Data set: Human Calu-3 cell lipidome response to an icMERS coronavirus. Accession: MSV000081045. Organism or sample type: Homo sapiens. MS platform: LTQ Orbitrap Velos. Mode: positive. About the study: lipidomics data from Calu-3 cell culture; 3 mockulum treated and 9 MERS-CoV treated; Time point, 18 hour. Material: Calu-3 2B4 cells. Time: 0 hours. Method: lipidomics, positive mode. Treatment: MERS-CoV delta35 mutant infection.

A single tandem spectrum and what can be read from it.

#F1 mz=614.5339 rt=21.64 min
mz 128.9532 intensity 5 | mz 140.1435 intensity 38 | mz 213.9700 intensity 2 | mz 271.1119 intensity 2 | mz 352.8083 intensity 2 | mz 363.2750 intensity 4 C19H39O6+
mz 415.0035 intensity 2 | mz 460.4122 intensity 17 | mz 475.3998 intensity 21 C27H55O6+ | mz 501.4132 intensity 7 C29H57O6+ | mz 502.4084 intensity 16 C28H56NO6+ | mz 614.5347 intensity 100 precursor

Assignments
F1 (614.5339): Formula only (level 4): ion C36H72NO6+; adduct uncertain.
